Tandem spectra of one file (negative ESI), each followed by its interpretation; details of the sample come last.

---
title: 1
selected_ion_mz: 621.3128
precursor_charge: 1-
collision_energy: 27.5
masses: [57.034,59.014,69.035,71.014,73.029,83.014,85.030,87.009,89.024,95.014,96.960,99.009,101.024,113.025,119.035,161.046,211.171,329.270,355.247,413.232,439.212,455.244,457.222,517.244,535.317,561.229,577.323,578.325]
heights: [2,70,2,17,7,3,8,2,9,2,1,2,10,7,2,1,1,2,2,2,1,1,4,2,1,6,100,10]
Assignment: Composition C29H49O14-; not identified further. Class: Prenol lipids. Confidence 0.96.
Assigned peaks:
- 59.014 = C2H3O2-
- 71.014 = C3H3O2-
- 73.029 = C3H5O2-
- 85.030 = C4H5O2-
- 89.024 = C3H5O3-
- 101.024 = C4H5O3-
- 113.025 = C5H5O3-
- 577.323 = C28H49O12- (CO2 lost)

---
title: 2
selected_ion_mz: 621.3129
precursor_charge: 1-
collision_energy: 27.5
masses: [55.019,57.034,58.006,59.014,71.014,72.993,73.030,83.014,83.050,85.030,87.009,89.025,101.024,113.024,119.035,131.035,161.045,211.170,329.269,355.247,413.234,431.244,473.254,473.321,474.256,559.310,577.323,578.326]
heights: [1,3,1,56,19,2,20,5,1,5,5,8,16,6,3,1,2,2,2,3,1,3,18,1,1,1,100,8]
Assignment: Composition C29H49O14-; not identified further. Class: Prenol lipids. Confidence 0.96.
Assigned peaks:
- 59.014 = C2H3O2-
- 71.014 = C3H3O2-
- 73.030 = C3H5O2-
- 83.014 = C4H3O2-
- 85.030 = C4H5O2-
- 87.009 = C3H3O3-
- 89.025 = C3H5O3-
- 101.024 = C4H5O3-
- 113.024 = C5H5O3-
- 473.254 = C27H37O7-
- 577.323 = C28H49O12- (CO2 lost)

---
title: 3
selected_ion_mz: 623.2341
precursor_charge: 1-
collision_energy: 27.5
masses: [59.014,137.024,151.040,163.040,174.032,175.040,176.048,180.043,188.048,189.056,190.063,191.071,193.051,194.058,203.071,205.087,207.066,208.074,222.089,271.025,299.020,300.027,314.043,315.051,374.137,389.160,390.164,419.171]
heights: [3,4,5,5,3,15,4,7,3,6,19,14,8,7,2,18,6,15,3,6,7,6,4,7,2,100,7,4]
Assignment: C30H39O14-; most likely C30H40O14 as [M-H]-. No structure assigned. Confidence 0.95.
Assigned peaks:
- 151.040 = C8H7O3-
- 163.040 = C9H7O3-
- 175.040 = C10H7O3-
- 189.056 = C11H9O3-
- 190.063 = C11H10O3-•
- 191.071 = C11H11O3-
- 193.051 = C10H9O4-
- 205.087 = C12H13O3-
- 207.066 = C11H11O4-
- 208.074 = C11H12O4-•
- 315.051 = C16H11O7-
- 389.160 = C21H25O7-

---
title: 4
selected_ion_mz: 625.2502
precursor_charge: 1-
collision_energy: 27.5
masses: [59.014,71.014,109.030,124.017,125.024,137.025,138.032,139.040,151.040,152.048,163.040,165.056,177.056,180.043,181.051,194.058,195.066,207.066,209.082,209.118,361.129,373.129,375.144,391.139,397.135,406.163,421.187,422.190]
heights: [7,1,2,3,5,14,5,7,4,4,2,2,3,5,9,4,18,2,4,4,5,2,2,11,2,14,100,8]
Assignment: C30H41O14-; most likely C30H42O14 as [M-H]-. No structure assigned. Confidence 0.96.
Assigned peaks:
- 59.014 = C2H3O2-
- 125.024 = C6H5O3-
- 137.025 = C7H5O3-
- 139.040 = C7H7O3-
- 151.040 = C8H7O3-
- 181.051 = C9H9O4-
- 195.066 = C10H11O4-
- 209.118 = C12H17O3-
- 361.129 = C19H21O7-
- 421.187 = C22H29O8-

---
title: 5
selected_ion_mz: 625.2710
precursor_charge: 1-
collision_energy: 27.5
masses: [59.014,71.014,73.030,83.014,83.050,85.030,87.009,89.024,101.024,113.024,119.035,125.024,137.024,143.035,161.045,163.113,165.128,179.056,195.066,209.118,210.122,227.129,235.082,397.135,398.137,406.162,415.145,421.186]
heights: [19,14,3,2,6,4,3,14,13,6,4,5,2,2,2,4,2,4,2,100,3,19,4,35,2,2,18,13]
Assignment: C27H45O16-; most likely C27H46O16 as [M-H]-. No structure assigned. Confidence 0.97.
Assigned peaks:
- 59.014 = C2H3O2-
- 71.014 = C3H3O2-
- 83.050 = C5H7O-
- 85.030 = C4H5O2-
- 89.024 = C3H5O3-
- 101.024 = C4H5O3-
- 113.024 = C5H5O3-
- 125.024 = C6H5O3-
- 209.118 = C12H17O3-
- 227.129 = C12H19O4-
- 235.082 = C9H15O7-

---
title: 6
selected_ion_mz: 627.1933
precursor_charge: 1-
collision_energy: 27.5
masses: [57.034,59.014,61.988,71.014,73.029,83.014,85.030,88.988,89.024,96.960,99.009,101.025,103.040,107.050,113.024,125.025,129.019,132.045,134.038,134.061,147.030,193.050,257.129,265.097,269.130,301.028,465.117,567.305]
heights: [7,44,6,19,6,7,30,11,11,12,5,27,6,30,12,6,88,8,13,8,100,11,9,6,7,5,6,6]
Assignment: Composition C28H35O16-; not identified further. Confidence 0.97.
Assigned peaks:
- 57.034 = C3H5O-
- 59.014 = C2H3O2-
- 71.014 = C3H3O2-
- 73.029 = C3H5O2-
- 83.014 = C4H3O2-
- 85.030 = C4H5O2-
- 88.988 = C2HO4-
- 89.024 = C3H5O3-
- 99.009 = C4H3O3-
- 101.025 = C4H5O3-
- 103.040 = C4H7O3-
- 107.050 = C7H7O-
- 113.024 = C5H5O3-
- 125.025 = C6H5O3-
- 129.019 = C5H5O4-
- 134.038 = C8H6O2-•
- 147.030 = C5H7O5-
- 193.050 = C10H9O4-

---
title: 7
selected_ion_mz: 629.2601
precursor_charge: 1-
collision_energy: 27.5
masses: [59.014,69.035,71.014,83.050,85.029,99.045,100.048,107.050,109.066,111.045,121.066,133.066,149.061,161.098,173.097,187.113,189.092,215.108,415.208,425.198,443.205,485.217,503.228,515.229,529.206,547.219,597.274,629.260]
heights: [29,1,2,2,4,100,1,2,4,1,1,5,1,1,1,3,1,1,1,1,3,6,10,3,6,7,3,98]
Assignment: C33H41O12-; most likely C33H42O12 as [M-H]-. No structure assigned. Confidence 0.97.
Assigned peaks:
- 59.014 = C2H3O2-
- 99.045 = C5H7O2-
- 133.066 = C9H9O-
- 547.219 = C28H35O11- (C5H6O lost)
- 629.260 = C33H41O12- (precursor)

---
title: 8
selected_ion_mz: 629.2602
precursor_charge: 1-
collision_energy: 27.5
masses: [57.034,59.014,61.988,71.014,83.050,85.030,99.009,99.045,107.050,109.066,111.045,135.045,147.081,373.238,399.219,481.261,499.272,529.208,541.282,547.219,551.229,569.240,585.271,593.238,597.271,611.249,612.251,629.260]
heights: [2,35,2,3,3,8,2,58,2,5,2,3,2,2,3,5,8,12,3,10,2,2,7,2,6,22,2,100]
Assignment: Composition C33H41O12-; not identified further. Confidence 0.99.
Assigned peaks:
- 59.014 = C2H3O2-
- 71.014 = C3H3O2-
- 83.050 = C5H7O-
- 85.030 = C4H5O2-
- 99.045 = C5H7O2-
- 109.066 = C7H9O-
- 111.045 = C6H7O2-
- 135.045 = C8H7O2-
- 399.219 = C24H31O5-
- 481.261 = C29H37O6-
- 499.272 = C29H39O7-
- 529.208 = C28H33O10-
- 541.282 = C31H41O8- (C2O4 lost)
- 547.219 = C28H35O11- (C5H6O lost)
- 585.271 = C32H41O10- (CO2 lost)
- 629.260 = C33H41O12- (precursor)

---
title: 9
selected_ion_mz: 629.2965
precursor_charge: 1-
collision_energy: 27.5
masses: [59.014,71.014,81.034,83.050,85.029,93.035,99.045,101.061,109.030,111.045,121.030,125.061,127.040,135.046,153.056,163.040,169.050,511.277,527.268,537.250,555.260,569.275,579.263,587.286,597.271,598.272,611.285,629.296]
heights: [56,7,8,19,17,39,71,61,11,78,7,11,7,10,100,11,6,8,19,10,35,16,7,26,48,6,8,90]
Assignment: Composition C34H45O11-; not identified further. Confidence 0.98.
Assigned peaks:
- 59.014 = C2H3O2-
- 71.014 = C3H3O2-
- 81.034 = C5H5O-
- 83.050 = C5H7O-
- 85.029 = C4H5O2-
- 93.035 = C6H5O-
- 99.045 = C5H7O2-
- 101.061 = C5H9O2-
- 109.030 = C6H5O2-
- 111.045 = C6H7O2-
- 121.030 = C7H5O2-
- 125.061 = C7H9O2-
- 127.040 = C6H7O3-
- 135.046 = C8H7O2-
- 153.056 = C8H9O3-
- 163.040 = C9H7O3-
- 169.050 = C8H9O4-
- 527.268 = C30H39O8-
- 537.250 = C31H37O8- (C3H8O3 lost)
- 579.263 = C33H39O9- (CH6O2 lost)
- 587.286 = C32H43O10- (C2H2O lost)
- 597.271 = C33H41O10- (CH4O lost)
- 629.296 = C34H45O11- (precursor)

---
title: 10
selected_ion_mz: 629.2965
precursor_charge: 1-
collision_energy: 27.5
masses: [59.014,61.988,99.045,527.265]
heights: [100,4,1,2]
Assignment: Composition C34H45O11-; not identified further. Confidence 0.97.
Candidates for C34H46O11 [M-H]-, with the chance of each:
- C=C1OC23OC2C(C)C2C(C(O)C4C5C(O)C(=O)C6CC7OC7C(OC(C)=O)C6(C)C5C(C)C(OC(C)=O)C42C)C3(C)C1(C)O, p=7%
- CC(=O)OC1CC2C3C4OC4C4(O)CC5OC5C(OC(C)=O)C4(C)C3CC(OC(C)=O)C2(C)C1C(C)C1CC(C)=C(C)C(=O)O1 (in silico), p=3%
- other, p=90%
Assigned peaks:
- 59.014 = C2H3O2-

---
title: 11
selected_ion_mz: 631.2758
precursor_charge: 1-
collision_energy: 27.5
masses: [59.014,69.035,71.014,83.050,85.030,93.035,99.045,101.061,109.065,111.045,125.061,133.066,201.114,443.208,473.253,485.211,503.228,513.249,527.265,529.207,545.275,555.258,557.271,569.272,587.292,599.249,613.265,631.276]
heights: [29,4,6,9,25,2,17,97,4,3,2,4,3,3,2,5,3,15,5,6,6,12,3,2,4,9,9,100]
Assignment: C33H43O12-; most likely C33H44O12 as [M-H]-. No structure assigned. Confidence 0.98.
Assigned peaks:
- 59.014 = C2H3O2-
- 71.014 = C3H3O2-
- 83.050 = C5H7O-
- 85.030 = C4H5O2-
- 99.045 = C5H7O2-
- 101.061 = C5H9O2-
- 527.265 = C30H39O8-
- 631.276 = C33H43O12- (precursor)

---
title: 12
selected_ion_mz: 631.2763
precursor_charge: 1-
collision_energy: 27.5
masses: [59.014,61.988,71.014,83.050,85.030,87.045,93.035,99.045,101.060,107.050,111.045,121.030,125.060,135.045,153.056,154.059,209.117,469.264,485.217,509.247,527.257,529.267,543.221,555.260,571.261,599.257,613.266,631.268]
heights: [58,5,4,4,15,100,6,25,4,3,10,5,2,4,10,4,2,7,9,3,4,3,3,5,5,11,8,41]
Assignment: C33H43O12-; most likely C33H44O12 as [M-H]-. No structure assigned. Confidence 0.92.
Assigned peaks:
- 59.014 = C2H3O2-
- 71.014 = C3H3O2-
- 85.030 = C4H5O2-
- 87.045 = C4H7O2-
- 93.035 = C6H5O-
- 99.045 = C5H7O2-
- 111.045 = C6H7O2-
- 121.030 = C7H5O2-
- 153.056 = C8H9O3-
- 555.260 = C31H39O9- (C2H4O3 lost)
- 613.266 = C33H41O11- (H2O lost)

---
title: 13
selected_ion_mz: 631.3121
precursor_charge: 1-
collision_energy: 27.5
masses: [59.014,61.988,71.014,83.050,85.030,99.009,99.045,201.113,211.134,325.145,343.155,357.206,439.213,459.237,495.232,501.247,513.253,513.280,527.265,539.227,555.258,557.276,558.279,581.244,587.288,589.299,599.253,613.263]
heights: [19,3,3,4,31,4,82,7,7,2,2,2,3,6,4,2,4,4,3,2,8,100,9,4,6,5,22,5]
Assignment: Composition C34H47O11-; not identified further. Confidence 0.97.
Assigned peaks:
- 59.014 = C2H3O2-
- 83.050 = C5H7O-
- 85.030 = C4H5O2-
- 99.045 = C5H7O2-
- 201.113 = C10H17O4-
- 211.134 = C12H19O3-
- 557.276 = C31H41O9- (C3H6O2 lost)
- 587.288 = C32H43O10- (C2H4O lost)

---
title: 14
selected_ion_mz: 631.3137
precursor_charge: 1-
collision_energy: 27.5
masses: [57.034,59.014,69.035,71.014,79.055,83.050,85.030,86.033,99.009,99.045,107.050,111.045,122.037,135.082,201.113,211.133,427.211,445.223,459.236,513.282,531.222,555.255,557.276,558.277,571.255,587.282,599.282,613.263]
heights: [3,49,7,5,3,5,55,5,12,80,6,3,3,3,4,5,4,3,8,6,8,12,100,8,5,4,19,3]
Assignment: Composition C34H47O11-; not identified further. Confidence 0.97.
Assigned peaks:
- 59.014 = C2H3O2-
- 69.035 = C4H5O-
- 71.014 = C3H3O2-
- 83.050 = C5H7O-
- 85.030 = C4H5O2-
- 99.009 = C4H3O3-
- 99.045 = C5H7O2-
- 107.050 = C7H7O-
- 201.113 = C10H17O4-
- 557.276 = C31H41O9- (C3H6O2 lost)
- 571.255 = C31H39O10- (C3H8O lost)

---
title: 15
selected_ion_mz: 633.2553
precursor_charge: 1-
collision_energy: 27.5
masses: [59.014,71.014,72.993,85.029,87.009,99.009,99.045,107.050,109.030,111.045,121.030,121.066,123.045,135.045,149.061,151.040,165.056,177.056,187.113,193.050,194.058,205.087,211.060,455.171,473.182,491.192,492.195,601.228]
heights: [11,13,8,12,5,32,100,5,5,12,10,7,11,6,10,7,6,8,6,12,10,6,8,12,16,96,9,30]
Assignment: C32H41O13-; most likely C32H42O13 as [M-H]-. No structure assigned. Confidence 0.94.
Candidates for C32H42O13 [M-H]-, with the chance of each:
- CC=C(C)C(=O)OC1CC(O)C23COC(O)(C(=O)OC)C2C(C)(C24OC2(C)C2CC4OC4OC=CC42O)C(O)C2OCC1(C)C23 (in silico), p=7%
- CC=C(C)C(=O)OC1CC(OC(C)=O)C2(CO)COC3C2C12COC(O)C2C(C)(C12OC1(C)C1CC2OC2OC=CC21O)C3O, p=5%
- other, p=88%
Assigned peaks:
- 59.014 = C2H3O2-
- 71.014 = C3H3O2-
- 72.993 = C2HO3-
- 85.029 = C4H5O2-
- 87.009 = C3H3O3-
- 99.009 = C4H3O3-
- 99.045 = C5H7O2-
- 107.050 = C7H7O-
- 109.030 = C6H5O2-
- 111.045 = C6H7O2-
- 121.030 = C7H5O2-
- 121.066 = C8H9O-
- 123.045 = C7H7O2-
- 135.045 = C8H7O2-
- 149.061 = C9H9O2-
- 151.040 = C8H7O3-
- 165.056 = C9H9O3-
- 177.056 = C10H9O3-
- 187.113 = C13H15O-
- 193.050 = C10H9O4-
- 194.058 = C10H10O4-•
- 205.087 = C12H13O3-
- 455.171 = C25H27O8-
- 473.182 = C25H29O9-
- 491.192 = C25H31O10-

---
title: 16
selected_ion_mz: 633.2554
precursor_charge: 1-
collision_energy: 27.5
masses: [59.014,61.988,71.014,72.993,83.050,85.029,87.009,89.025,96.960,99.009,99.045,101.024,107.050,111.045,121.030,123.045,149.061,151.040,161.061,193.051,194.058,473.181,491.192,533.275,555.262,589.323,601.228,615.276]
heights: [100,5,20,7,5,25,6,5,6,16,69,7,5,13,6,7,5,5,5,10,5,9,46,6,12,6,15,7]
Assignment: C32H41O13-; most likely C32H42O13 as [M-H]-. No structure assigned. Confidence 0.94.
Candidates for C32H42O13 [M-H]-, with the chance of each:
- CC=C(C)C(=O)OC1CC(O)C23COC(O)(C(=O)OC)C2C(C)(C24OC2(C)C2CC4OC4OC=CC42O)C(O)C2OCC1(C)C23 (in silico), p=7%
- CC=C(C)C(=O)OC1CC(OC(C)=O)C2(CO)COC3C2C12COC(O)C2C(C)(C12OC1(C)C1CC2OC2OC=CC21O)C3O, p=5%
- other, p=88%
Assigned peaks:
- 59.014 = C2H3O2-
- 71.014 = C3H3O2-
- 72.993 = C2HO3-
- 83.050 = C5H7O-
- 85.029 = C4H5O2-
- 87.009 = C3H3O3-
- 89.025 = C3H5O3-
- 99.009 = C4H3O3-
- 99.045 = C5H7O2-
- 101.024 = C4H5O3-
- 107.050 = C7H7O-
- 111.045 = C6H7O2-
- 121.030 = C7H5O2-
- 123.045 = C7H7O2-
- 149.061 = C9H9O2-
- 151.040 = C8H7O3-
- 161.061 = C10H9O2-
- 193.051 = C10H9O4-
- 555.262 = C31H39O9- (CH2O4 lost)

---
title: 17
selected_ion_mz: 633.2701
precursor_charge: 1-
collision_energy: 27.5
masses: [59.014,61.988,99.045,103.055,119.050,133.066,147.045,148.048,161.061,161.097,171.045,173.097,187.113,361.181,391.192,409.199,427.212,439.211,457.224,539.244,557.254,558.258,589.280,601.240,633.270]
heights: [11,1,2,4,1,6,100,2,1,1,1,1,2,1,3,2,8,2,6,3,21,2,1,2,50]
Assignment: C36H41O10-; most likely C36H42O10 as [M-H]-. No structure assigned. Class: Prenol lipids. Confidence 0.99.
Candidates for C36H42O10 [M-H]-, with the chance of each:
- COC(=O)CC1C2(C)C3=C(C)C(C4=CC(O)OC4=O)CC3OC2C2OCC3(C)C(O)CC(OC(=O)C=Cc4ccccc4)C1(C)C23, p=15%
- other, p=85%
Assigned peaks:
- 59.014 = C2H3O2-
- 133.066 = C9H9O-
- 147.045 = C9H7O2-
- 457.224 = C26H33O7-
- 633.270 = C36H41O10- (precursor)

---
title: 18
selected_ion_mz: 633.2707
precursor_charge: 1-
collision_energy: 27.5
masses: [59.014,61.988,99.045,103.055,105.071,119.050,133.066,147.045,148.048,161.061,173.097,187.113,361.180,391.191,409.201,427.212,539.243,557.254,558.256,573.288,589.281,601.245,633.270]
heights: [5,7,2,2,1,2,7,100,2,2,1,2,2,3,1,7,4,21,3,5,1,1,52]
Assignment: C36H41O10-; most likely C36H42O10 as [M-H]-. No structure assigned. Class: Prenol lipids. Confidence 0.99.
Candidates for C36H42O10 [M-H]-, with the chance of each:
- COC(=O)CC1C2(C)C3=C(C)C(C4=CC(O)OC4=O)CC3OC2C2OCC3(C)C(O)CC(OC(=O)C=Cc4ccccc4)C1(C)C23, p=15%
- other, p=85%
Assigned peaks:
- 59.014 = C2H3O2-
- 133.066 = C9H9O-
- 147.045 = C9H7O2-
- 427.212 = C25H31O6-
- 633.270 = C36H41O10- (precursor)

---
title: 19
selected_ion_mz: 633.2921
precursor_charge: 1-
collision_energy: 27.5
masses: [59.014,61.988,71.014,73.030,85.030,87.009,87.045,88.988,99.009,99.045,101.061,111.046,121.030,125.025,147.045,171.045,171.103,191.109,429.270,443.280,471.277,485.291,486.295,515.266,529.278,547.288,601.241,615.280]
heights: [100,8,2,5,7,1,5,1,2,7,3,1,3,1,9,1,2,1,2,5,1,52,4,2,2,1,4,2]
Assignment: C33H45O12-; most likely C33H46O12 as [M-H]-. No structure assigned. Confidence 0.95.
Assigned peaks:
- 59.014 = C2H3O2-
- 73.030 = C3H5O2-
- 85.030 = C4H5O2-
- 87.045 = C4H7O2-
- 99.045 = C5H7O2-
- 147.045 = C9H7O2-
- 485.291 = C29H41O6-

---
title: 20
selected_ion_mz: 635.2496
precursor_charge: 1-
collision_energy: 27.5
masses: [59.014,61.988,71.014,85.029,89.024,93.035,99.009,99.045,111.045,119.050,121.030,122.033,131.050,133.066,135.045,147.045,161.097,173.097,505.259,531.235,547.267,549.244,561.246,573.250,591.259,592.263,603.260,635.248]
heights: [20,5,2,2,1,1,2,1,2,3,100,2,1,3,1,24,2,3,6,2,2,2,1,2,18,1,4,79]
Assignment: C35H39O11-; most likely C35H40O11 as [M-H]-. No structure assigned. Class: Prenol lipids. Confidence 0.97.
Assigned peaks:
- 59.014 = C2H3O2-
- 121.030 = C7H5O2-
- 147.045 = C9H7O2-
- 635.248 = C35H39O11- (precursor)

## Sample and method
Species named by the depositors: Melia azedarach
Instrument: Q Exactive
Title: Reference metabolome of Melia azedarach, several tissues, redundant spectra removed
